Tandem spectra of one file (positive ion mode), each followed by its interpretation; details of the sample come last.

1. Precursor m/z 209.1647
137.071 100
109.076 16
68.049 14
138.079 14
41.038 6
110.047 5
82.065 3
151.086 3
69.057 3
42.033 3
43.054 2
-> Ion C12H21N2O+, likely [M+H]+ of C12H20N2O; structure open. It comes off at 7.3 min.
Assigned peaks: m/z 138.079 C7H10N2O+•; m/z 137.071 C7H9N2O+ loss of C5H12; m/z 109.076 C6H9N2+; m/z 68.049 C4H6N+; m/z 41.038 C3H5+
Possible structures for C12H20N2O [M+H]+ (probability): 8% Deoxyaspergillic acid, CCC(C)c1cnc(CC(C)C)c(=O)[nH]1; 3% 5-sec-Butyl-2-isopropyl-3-methoxypyrazine, CCC(C)c1cnc(C(C)C)c(OC)n1; 3% 5-Isobutyl-2-isopropyl-3-methoxypyrazine, COc1nc(CC(C)C)cnc1C(C)C; 86% none of these

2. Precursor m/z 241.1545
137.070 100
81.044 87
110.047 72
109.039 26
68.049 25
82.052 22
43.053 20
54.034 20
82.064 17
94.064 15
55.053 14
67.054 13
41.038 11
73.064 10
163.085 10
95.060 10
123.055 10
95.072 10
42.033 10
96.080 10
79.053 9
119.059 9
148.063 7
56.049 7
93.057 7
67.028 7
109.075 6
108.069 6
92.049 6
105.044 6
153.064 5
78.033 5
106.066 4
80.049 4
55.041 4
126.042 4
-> Ion C12H21N2O3+, likely [M+H]+ of C12H20N2O3; structure open. It comes off at 6.6 min.
Assigned peaks: m/z 163.085 C9H11N2O+ loss of C3H10O2; m/z 137.070 C7H9N2O+; m/z 123.055 C6H7N2O+; m/z 119.059 C7H7N2+; m/z 110.047 C5H6N2O+•; m/z 109.075 C6H9N2+; m/z 109.039 C5H5N2O+; m/z 105.044 C6H5N2+; m/z 96.080 C6H10N+; m/z 95.060 C5H7N2+; m/z 94.064 C6H8N+; m/z 92.049 C6H6N+; m/z 82.064 C5H8N+; m/z 81.044 C4H5N2+; m/z 80.049 C5H6N+; m/z 78.033 C5H4N+; m/z 73.064 C4H9O+; m/z 68.049 C4H6N+; m/z 67.054 C5H7+; m/z 67.028 C3H3N2+; m/z 56.049 C3H6N+; m/z 55.053 C4H7+; m/z 54.034 C3H4N+; m/z 43.053 C3H7+; m/z 41.038 C3H5+
Possible structures for C12H20N2O3 [M+H]+ (probability): 23% CCC(C)(O)c1cnc(CC(C)C)c(=O)n1O; 19% Neohydroxyaspergillic Acid, CC(C)Cc1ncc(C(O)C(C)C)n(O)c1=O; 58% none of these

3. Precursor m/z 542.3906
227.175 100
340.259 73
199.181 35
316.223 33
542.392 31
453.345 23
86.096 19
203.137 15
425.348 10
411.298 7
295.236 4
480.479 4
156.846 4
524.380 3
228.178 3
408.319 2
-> Ion C27H52N5O6+, likely [M+H]+ of C27H51N5O6; structure open. It comes off at 7.3 min.
Assigned peaks: m/z 542.392 precursor; m/z 425.348 C23H45N4O3+; m/z 340.259 C18H34N3O3+; m/z 316.223 C15H30N3O4+; m/z 227.175 C12H23N2O2+; m/z 199.181 C11H23N2O+; m/z 86.096 C5H12N+

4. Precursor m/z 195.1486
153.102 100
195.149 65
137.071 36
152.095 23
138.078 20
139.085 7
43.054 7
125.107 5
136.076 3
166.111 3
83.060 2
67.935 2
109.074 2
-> Composition C11H19N2O+; not identified further. It comes off at 6.6 min.
Assigned peaks: m/z 195.149 precursor; m/z 153.102 C8H13N2O+ loss of C3H6; m/z 152.095 C8H12N2O+•; m/z 139.085 C7H11N2O+ loss of C4H8; m/z 138.078 C7H10N2O+•; m/z 137.071 C7H9N2O+ loss of C4H10; m/z 125.107 C7H13N2+ loss of C4H6O; m/z 43.054 C3H7+

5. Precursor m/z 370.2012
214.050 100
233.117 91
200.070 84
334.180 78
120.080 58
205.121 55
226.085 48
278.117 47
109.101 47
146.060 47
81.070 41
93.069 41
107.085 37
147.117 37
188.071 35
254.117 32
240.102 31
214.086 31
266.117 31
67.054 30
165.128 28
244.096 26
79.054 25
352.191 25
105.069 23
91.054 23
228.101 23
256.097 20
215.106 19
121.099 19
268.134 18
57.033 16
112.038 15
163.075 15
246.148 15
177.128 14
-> Composition C22H28NO4+; not identified further. It comes off at 11.1 min.
Assigned peaks: m/z 352.191 C22H26NO3+ loss of H2O; m/z 334.180 C22H24NO2+ loss of 2 H2O; m/z 268.134 C17H18NO2+; m/z 266.117 C17H16NO2+; m/z 256.097 C15H14NO3+; m/z 254.117 C16H16NO2+; m/z 246.148 C15H20NO2+; m/z 244.096 C14H14NO3+; m/z 240.102 C15H14NO2+; m/z 233.117 C14H17O3+; m/z 228.101 C14H14NO2+; m/z 226.085 C14H12NO2+; m/z 215.106 C14H15O2+; m/z 214.086 C13H12NO2+; m/z 214.050 C12H8NO3+; m/z 200.070 C12H10NO2+; m/z 165.128 C11H17O+; m/z 163.075 C10H11O2+; m/z 147.117 C11H15+; m/z 146.060 C9H8NO+; m/z 120.080 C8H10N+; m/z 112.038 C5H6NO2+; m/z 109.101 C8H13+; m/z 107.085 C8H11+; m/z 105.069 C8H9+; m/z 93.069 C7H9+; m/z 91.054 C7H7+; m/z 81.070 C6H9+; m/z 79.054 C6H7+; m/z 67.054 C5H7+; m/z 57.033 C3H5O+

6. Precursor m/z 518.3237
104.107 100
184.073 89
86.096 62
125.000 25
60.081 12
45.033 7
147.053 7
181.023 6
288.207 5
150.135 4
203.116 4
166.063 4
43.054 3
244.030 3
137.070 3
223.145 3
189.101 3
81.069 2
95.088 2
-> Level 3: LPC 18:3 | C26H48NO7P | [M+H]+. It comes off at 9.9 min.
Assigned peaks: m/z 184.073 C5H15NO4P+; m/z 166.063 C5H13NO3P+; m/z 125.000 C2H6O4P+; m/z 104.107 C5H14NO+; m/z 86.096 C5H12N+; m/z 60.081 C3H10N+; m/z 45.033 C2H5O+

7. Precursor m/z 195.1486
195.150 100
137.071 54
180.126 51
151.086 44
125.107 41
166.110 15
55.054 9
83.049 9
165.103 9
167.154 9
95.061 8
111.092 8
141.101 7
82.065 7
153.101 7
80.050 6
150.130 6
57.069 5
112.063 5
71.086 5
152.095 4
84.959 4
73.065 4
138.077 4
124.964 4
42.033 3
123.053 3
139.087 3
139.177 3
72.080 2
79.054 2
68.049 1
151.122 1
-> Composition C11H19N2O+; not identified further. It comes off at 6.9 min.
Assigned peaks: m/z 195.150 precursor; m/z 180.126 C10H16N2O+•; m/z 167.154 C10H19N2+ loss of CO; m/z 166.110 C9H14N2O+•; m/z 153.101 C8H13N2O+ loss of C3H6; m/z 151.086 C8H11N2O+ loss of C3H8; m/z 141.101 C7H13N2O+ loss of C4H6; m/z 139.087 C7H11N2O+ loss of C4H8; m/z 137.071 C7H9N2O+ loss of C4H10; m/z 125.107 C7H13N2+ loss of C4H6O; m/z 111.092 C6H11N2+ loss of C5H8O; m/z 83.049 C5H7O+; m/z 82.065 C5H8N+; m/z 80.050 C5H6N+; m/z 73.065 C4H9O+; m/z 71.086 C5H11+; m/z 57.069 C4H9+; m/z 55.054 C4H7+; m/z 42.033 C2H4N+

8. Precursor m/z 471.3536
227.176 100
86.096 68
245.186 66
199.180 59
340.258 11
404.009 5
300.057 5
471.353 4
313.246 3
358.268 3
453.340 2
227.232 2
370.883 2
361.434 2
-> Ion C24H47N4O5+, likely [M+H]+ of C24H46N4O5; structure open. It comes off at 7.4 min.
Assigned peaks: m/z 471.353 precursor; m/z 340.258 C18H34N3O3+; m/z 245.186 C12H25N2O3+; m/z 227.176 C12H23N2O2+; m/z 199.180 C11H23N2O+; m/z 86.096 C5H12N+

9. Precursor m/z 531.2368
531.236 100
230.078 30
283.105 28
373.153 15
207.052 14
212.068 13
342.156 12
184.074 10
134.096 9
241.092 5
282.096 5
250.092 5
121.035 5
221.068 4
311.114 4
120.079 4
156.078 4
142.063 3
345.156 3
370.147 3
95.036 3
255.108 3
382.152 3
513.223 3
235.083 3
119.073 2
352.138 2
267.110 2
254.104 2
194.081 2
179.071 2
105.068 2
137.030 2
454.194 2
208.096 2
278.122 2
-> No confident match or formula. It comes off at 10.5 min.

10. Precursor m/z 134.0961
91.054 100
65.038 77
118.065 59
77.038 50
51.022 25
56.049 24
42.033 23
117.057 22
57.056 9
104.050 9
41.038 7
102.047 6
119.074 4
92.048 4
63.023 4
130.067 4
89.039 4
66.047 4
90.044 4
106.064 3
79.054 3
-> Composition C9H12N+; not identified further. It comes off at 10.5 min.
Assigned peaks: m/z 118.065 C8H8N+ loss of CH4; m/z 104.050 C7H6N+ loss of C2H6; m/z 91.054 C7H7+ loss of C2H5N; m/z 77.038 C6H5+ loss of C3H7N; m/z 65.038 C5H5+ loss of C4H7N; m/z 63.023 C5H3+ loss of C4H9N; m/z 56.049 C3H6N+ loss of C6H6; m/z 51.022 C4H3+ loss of C5H9N; m/z 42.033 C2H4N+ loss of C7H8; m/z 41.038 C3H5+ loss of C6H7N

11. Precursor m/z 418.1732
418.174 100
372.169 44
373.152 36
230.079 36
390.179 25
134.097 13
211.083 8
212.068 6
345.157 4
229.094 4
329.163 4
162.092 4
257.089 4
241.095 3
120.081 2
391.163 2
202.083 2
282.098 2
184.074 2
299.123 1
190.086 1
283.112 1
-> Ion C22H25N3NaO4+, likely [M+Na]+ of C22H25N3O4; structure open. It comes off at 8.3 min.
Assigned peaks: m/z 418.174 precursor; m/z 391.163 C21H24N2NaO4+ loss of HCN; m/z 390.179 C21H25N3NaO3+ loss of CO; m/z 373.152 C21H22N2NaO3+ loss of CH3NO; m/z 372.169 C21H23N3NaO2+ loss of CH2O2; m/z 345.157 C20H22N2NaO2+ loss of C2H3NO2; m/z 329.163 C22H21N2O+ loss of H4NNaO3; m/z 257.089 C12H14N2NaO3+; m/z 241.095 C12H14N2NaO2+; m/z 230.079 C11H13NNaO3+; m/z 229.094 C11H14N2NaO2+; m/z 212.068 C11H11NNaO2+; m/z 211.083 C11H12N2NaO+; m/z 162.092 C10H12NO+; m/z 134.097 C9H12N+; m/z 120.081 C8H10N+

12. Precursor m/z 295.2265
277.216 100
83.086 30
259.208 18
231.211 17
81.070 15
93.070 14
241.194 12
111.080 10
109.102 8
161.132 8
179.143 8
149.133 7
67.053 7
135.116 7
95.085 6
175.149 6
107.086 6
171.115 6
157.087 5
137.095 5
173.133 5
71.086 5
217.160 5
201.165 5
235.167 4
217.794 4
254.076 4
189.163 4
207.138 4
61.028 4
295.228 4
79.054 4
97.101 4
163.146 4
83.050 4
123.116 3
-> Composition C18H31O3+; not identified further. It comes off at 8.2 min.
Assigned peaks: m/z 295.228 precursor; m/z 277.216 C18H29O2+ loss of H2O; m/z 241.194 C18H25+ loss of 3 H2O; m/z 231.211 C17H27+ loss of CH2O2 + H2O; m/z 207.138 C13H19O2+ loss of C5H12O; m/z 189.163 C14H21+; m/z 179.143 C12H19O+; m/z 161.132 C12H17+; m/z 137.095 C9H13O+; m/z 135.116 C10H15+; m/z 111.080 C7H11O+; m/z 109.102 C8H13+; m/z 107.086 C8H11+; m/z 95.085 C7H11+; m/z 93.070 C7H9+; m/z 83.086 C6H11+; m/z 81.070 C6H9+; m/z 71.086 C5H11+; m/z 61.028 C2H5O2+

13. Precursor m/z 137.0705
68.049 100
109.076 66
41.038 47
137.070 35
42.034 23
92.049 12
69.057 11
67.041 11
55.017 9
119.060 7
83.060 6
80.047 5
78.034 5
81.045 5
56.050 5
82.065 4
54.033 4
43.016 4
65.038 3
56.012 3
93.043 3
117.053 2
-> Composition C7H9N2O+; not identified further. It comes off at 7.3 min.
Assigned peaks: m/z 137.070 precursor; m/z 119.060 C7H7N2+ loss of H2O; m/z 109.076 C6H9N2+ loss of CO; m/z 92.049 C6H6N+ loss of CH3NO; m/z 83.060 C4H7N2+ loss of C3H2O; m/z 82.065 C5H8N+ loss of C2HNO; m/z 81.045 C4H5N2+ loss of C3H4O; m/z 78.034 C5H4N+ loss of C2H5NO; m/z 68.049 C4H6N+ loss of C3H3NO; m/z 56.050 C3H6N+ loss of C4H3NO; m/z 55.017 C3H3O+ loss of C4H6N2; m/z 42.034 C2H4N+ loss of C5H5NO; m/z 41.038 C3H5+ loss of C4H4N2O

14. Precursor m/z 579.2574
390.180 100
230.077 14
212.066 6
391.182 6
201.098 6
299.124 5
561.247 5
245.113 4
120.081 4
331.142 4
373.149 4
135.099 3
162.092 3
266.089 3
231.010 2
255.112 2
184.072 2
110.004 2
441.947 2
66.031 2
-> Formula C27H31FN10O4 ([M+H]+), rings plus double bonds: 17. No structure assigned. It comes off at 8.7 min.
Assigned peaks: m/z 561.247 C27H30FN10O3+ loss of H2O; m/z 299.124 C14H15N6O2+; m/z 245.113 C11H13N6O+; m/z 230.077 C9H8N7O+; m/z 212.066 C8H10N3O4+

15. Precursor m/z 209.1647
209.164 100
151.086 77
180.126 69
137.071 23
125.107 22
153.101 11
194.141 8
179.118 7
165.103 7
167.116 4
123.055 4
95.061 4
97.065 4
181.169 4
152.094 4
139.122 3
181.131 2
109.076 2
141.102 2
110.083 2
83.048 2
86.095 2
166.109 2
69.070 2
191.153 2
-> Ion C12H21N2O+, likely [M+H]+ of C12H20N2O; structure open. It comes off at 7.7 min.
Assigned peaks: m/z 209.164 precursor; m/z 194.141 C11H18N2O+•; m/z 181.169 C11H21N2+ loss of CO; m/z 180.126 C10H16N2O+•; m/z 179.118 C10H15N2O+ loss of C2H6; m/z 165.103 C9H13N2O+ loss of C3H8; m/z 153.101 C8H13N2O+ loss of C4H8; m/z 151.086 C8H11N2O+ loss of C4H10; m/z 137.071 C7H9N2O+ loss of C5H12; m/z 125.107 C7H13N2+ loss of C5H8O; m/z 123.055 C6H7N2O+ loss of C6H14; m/z 97.065 C6H9O+; m/z 95.061 C5H7N2+
Possible structures for C12H20N2O [M+H]+ (probability): 15% 3,6-Di-sec-butyl-2(1H)-pyrazinone, CCC(C)c1cnc(C(C)CC)c(=O)[nH]1; 7% 5-sec-Butyl-2-isopropyl-3-methoxypyrazine, CCC(C)c1cnc(C(C)C)c(OC)n1; 5% Deoxyaspergillic acid, CCC(C)c1cnc(CC(C)C)c(=O)[nH]1; 3% 5-Isobutyl-2-isopropyl-3-methoxypyrazine, COc1nc(CC(C)C)cnc1C(C)C; 70% none of these

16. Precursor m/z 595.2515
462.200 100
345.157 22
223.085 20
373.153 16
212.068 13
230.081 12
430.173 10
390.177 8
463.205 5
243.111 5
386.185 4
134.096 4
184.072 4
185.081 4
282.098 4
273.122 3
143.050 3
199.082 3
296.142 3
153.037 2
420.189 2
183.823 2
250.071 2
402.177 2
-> Unassigned. It comes off at 8.4 min.

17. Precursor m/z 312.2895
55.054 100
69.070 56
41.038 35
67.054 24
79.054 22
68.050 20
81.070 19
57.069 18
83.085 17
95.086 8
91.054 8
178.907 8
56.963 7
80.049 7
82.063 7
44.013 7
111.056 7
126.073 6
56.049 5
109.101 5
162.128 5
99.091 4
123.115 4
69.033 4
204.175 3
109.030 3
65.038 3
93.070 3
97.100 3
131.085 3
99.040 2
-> Level 3: related to SPB 18:1;O2, with +C (+12.0000 Da). So [M+H]+ of C19H37NO2. Treat the relationship as a lead only. It comes off at 9.6 min.
Assigned peaks: m/z 109.101 C8H13+; m/z 97.100 C7H13+; m/z 95.086 C7H11+; m/z 93.070 C7H9+; m/z 91.054 C7H7+; m/z 83.085 C6H11+; m/z 81.070 C6H9+; m/z 80.049 C5H6N+; m/z 79.054 C6H7+; m/z 69.070 C5H9+; m/z 69.033 C4H5O+; m/z 68.050 C4H6N+; m/z 67.054 C5H7+; m/z 65.038 C5H5+; m/z 57.069 C4H9+; m/z 56.049 C3H6N+; m/z 55.054 C4H7+; m/z 41.038 C3H5+

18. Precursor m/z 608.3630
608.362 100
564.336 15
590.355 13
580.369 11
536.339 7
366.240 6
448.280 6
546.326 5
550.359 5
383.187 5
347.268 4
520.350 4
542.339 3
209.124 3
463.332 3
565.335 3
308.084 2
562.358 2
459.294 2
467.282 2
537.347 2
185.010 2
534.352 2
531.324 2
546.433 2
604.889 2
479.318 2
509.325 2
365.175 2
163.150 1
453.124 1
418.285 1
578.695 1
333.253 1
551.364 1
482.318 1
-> Ion C28H51N5NaO8+, likely [M+Na]+ of C28H51N5O8; structure open. Another ion of the same compound would help confirm this. It comes off at 9.5 min.
Assigned peaks: m/z 608.362 precursor; m/z 580.369 C27H51N5NaO7+ loss of CO; m/z 562.358 C27H49N5NaO6+ loss of CH2O2; m/z 542.339 C25H49N3NaO8+ loss of C3H2N2; m/z 537.347 C25H48N5NaO6+•; m/z 536.339 C25H47N5NaO6+ loss of C3H4O2; m/z 534.352 C27H49N3NaO6+ loss of CH2N2O2; m/z 520.350 C27H46N5O5+ loss of CH5NaO3; m/z 479.318 C23H44N4NaO5+; m/z 467.282 C21H40N4NaO6+; m/z 418.285 C27H36N3O+; m/z 366.240 C22H33NNaO2+; m/z 347.268 C21H35N2O2+; m/z 209.124 C6H17N4O4+

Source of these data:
Organism: Aspergillus section Flavi
MS platform: Agilent Quadrupole Time-of-Flight LC/MS
This injection: time: 7 days; material: agar culture plugs; medium: Czapek yeast agar (CYA); extract: isopropanol:ethyl acetate (1:3) with 1% formic acid
Project: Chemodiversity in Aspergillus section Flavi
